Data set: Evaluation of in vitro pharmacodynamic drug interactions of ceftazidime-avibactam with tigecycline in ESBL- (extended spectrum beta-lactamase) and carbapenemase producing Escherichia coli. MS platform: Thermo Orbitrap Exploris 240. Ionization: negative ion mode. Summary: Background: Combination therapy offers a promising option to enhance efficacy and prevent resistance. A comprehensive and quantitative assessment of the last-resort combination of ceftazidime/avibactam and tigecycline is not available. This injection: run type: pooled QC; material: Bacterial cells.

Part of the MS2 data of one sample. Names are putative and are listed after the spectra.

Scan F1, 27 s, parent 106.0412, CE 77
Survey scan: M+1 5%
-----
41.0146;28.9
64.0067;0.8
64.0194;3.8 "C4H2N- (CH2N2 lost)"
65.0147;6.2 "C3HN2- (C2H3N lost)"
79.0304;0.6
106.0413;100.0 "C5H4N3- precursor"
-----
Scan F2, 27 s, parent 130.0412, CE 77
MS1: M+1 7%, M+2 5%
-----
41.0145;10.1
64.0067;15.9 "C3N2-•"
65.0147;40.2 "C3HN2- (C4H3N lost)"
88.0190;3.5
89.0147;9.6
103.0303;5.0
126.1649;2.7
130.0413;100.0 "C7H4N3- precursor"
-----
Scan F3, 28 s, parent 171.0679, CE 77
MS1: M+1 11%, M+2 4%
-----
64.0193;25.3 "C4H2N-"
65.0146;100.0 "C3HN2-"
89.0150;56.8
105.0461;37.3 "C6H5N2- (C3H2N2 lost)"
130.0417;41.9 "C7H4N3- (C2H3N lost)"
134.8662;64.6
136.8634;31.8
136.9675;23.8
144.0573;81.6 "C8H6N3- (HCN lost)"
171.0682;94.2 "C9H7N4- precursor"
-----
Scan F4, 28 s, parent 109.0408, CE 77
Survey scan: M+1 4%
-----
40.0193;7.0 "C2H2N- (C3H3NO lost)"
41.9986;10.0 "CNO- (C4H5N lost)"
50.0037;12.4 "C3N- (C2H5NO lost)"
58.0299;12.9
65.0145;6.0 "C3HN2- (C2H4O lost)"
67.0303;100.0 "C3H3N2- (C2H2O lost)"
68.0142;5.2 "C3H2NO- (C2H3N lost)"
76.0661;2.0
82.0300;21.4 "C4H4NO- (HCN lost)"
109.0410;64.7 "C5H5N2O- precursor"
-----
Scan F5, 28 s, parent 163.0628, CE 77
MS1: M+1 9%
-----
41.0146;31.2
65.0146;41.5 "C3HN2- (C4H6N2O lost)"
73.0541;23.8
82.0414;40.3 "C3H4N3- (C4H3NO lost)"
121.0419;24.0
121.0517;100.0 "C5H5N4- (C2H2O lost)"
125.9003;34.7
136.0519;24.4 "C6H6N3O- (HCN lost)"
163.0632;30.6 "C7H7N4O- precursor"
-----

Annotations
F1 (106.0412): Ion formula C5H4N3-; adduct and structure open.
F2 (130.0412): Ion formula C7H4N3-; adduct and structure open. (p = 1.00)
F3 (171.0679): Ion C9H7N4-, likely [M-H]- of C9H8N4; structure open.
Structure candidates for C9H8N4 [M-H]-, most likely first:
- 2,2-dimethylpropane-1,1,3,3-tetracarbonitrile, CC(C)(C(C#N)C#N)C(C#N)C#N (0.07)
- 2-ethylpropane-1,1,3,3-tetracarbonitrile, CCC(C(C#N)C#N)C(C#N)C#N (0.07)
- 2-amino-4,6-dimethylpyridine-3,5-dicarbonitrile, Cc1nc(N)c(C#N)c(C)c1C#N (0.06)
- 3,3-bis(cyanomethyl)pentanedinitrile, N#CCC(CC#N)(CC#N)CC#N (0.03)
- other (0.77)
F4 (109.0408): Ion formula C5H5N2O-; adduct and structure open. (p = 1.00)
F5 (163.0628): Ion C7H7N4O-, likely [M-H]- of C7H8N4O; structure open.
Structure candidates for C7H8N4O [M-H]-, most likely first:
- 2,5-dimethyl-1H-[1,2,4]triazolo[1,5-a]pyrimidin-7-one, Cc1cc(=O)n2[nH]c(C)nc2n1 (0.16)
- CC(=O)Nc1ccnn1CC#N (in silico) (0.09)
- other (0.75)
